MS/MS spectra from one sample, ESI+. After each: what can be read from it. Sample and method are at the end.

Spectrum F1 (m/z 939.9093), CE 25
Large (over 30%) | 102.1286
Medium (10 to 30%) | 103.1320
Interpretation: The ion is C58H119N2O6+. This ion alone may not settle the call. Eluted at 17.4 min.

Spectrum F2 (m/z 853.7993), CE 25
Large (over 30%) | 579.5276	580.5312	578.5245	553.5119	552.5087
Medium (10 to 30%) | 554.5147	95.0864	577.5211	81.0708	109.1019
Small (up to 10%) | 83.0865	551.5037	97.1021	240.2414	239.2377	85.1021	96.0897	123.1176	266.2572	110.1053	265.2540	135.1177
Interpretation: The ion is C52H105N2O6+. This ion alone may not settle the call. Eluted at 17.1 min.

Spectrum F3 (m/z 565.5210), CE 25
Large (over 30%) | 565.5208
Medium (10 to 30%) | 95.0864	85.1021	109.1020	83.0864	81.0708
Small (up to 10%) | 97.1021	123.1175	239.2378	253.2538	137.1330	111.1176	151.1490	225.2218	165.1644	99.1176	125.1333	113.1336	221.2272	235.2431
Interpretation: The ion is C36H69O4+. Class: Glycerolipids. Eluted at 17.2 min.

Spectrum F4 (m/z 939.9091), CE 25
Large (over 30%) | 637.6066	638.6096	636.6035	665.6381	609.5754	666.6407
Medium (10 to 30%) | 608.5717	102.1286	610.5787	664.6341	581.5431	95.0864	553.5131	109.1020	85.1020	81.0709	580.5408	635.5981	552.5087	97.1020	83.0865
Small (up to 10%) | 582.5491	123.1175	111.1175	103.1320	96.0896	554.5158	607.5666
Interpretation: The ion is C58H119N2O6+. This ion alone may not settle the call. Eluted at 18.0 min.

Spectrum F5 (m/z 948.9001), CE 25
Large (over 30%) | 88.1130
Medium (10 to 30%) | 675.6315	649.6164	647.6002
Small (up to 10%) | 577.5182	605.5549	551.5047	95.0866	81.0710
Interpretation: The ion is C60H118NO6+. Class: Glycerolipids. Eluted at 17.9 min.

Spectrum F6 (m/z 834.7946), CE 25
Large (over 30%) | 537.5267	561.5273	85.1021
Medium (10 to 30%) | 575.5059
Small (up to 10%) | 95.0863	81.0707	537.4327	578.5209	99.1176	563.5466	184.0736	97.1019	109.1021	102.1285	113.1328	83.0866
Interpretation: C53H104NO5+; most likely C53H100O5 as [M+NH4]+. No structure assigned. Class: Glycerolipids. Eluted at 17.3 min.

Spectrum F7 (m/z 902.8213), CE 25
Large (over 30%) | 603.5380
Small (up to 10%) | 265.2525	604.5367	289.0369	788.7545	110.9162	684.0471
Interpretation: Best ion formula, uncertain: C57H108NO6+. Eluted at 22.9 min.

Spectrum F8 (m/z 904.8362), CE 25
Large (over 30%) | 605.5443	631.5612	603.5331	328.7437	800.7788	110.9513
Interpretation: The ion is C57H110NO6+. Class: Glycerolipids. Eluted at 23.0 min.

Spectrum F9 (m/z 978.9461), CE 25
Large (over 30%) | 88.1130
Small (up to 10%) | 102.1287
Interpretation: The ion is C62H124NO6+. Class: Glycerolipids. Eluted at 18.9 min.

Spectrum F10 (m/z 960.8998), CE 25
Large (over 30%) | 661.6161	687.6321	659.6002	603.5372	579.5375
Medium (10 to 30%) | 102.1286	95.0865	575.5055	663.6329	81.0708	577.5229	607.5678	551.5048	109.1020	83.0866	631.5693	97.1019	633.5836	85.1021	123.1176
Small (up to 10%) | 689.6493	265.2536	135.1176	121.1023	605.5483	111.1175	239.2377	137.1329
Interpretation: The ion is C61H118NO6+. Class: Glycerolipids. Eluted at 17.8 min.

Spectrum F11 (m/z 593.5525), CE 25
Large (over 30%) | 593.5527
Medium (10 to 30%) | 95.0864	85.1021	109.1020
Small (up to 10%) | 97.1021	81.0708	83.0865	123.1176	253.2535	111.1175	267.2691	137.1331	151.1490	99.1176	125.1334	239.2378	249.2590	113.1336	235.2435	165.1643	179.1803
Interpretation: Best ion formula, uncertain: C38H73O4+. Eluted at 17.5 min.

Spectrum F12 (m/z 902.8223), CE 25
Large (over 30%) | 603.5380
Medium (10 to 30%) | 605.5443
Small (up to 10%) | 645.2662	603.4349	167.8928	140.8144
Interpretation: Best ion formula, uncertain: C57H108NO6+. Eluted at 22.4 min.

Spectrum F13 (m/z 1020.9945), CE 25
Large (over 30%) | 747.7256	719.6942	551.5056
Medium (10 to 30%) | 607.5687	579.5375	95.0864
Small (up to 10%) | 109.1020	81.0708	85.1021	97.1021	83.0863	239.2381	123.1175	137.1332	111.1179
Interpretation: [M+NH4]+ of TG 62:0, C65H126O6 (rule-based lipid annotation). Eluted at 18.4 min.

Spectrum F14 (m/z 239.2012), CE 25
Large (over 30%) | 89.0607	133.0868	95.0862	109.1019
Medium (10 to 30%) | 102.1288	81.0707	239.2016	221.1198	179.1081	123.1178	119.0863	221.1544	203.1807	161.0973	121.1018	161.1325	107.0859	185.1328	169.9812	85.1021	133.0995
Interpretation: The ion is C15H27O2+. Eluted at 17.1 min.

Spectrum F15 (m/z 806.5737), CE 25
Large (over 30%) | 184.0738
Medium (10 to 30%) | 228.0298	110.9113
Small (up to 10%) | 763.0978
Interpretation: The ion is C46H81NO8P+. Class: Glycerophospholipids. Eluted at 23.0 min.

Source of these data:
Sample origin: Mus musculus
Acquired on: Thermo Q Exactive Plus Orbitrap
Material: liver
Method: positive mode, reversed phase C18
Time: 16 weeks
Genotype: LBP overexpression knock-in (LBP KI/KI)
Treatment: normal diet
Sample: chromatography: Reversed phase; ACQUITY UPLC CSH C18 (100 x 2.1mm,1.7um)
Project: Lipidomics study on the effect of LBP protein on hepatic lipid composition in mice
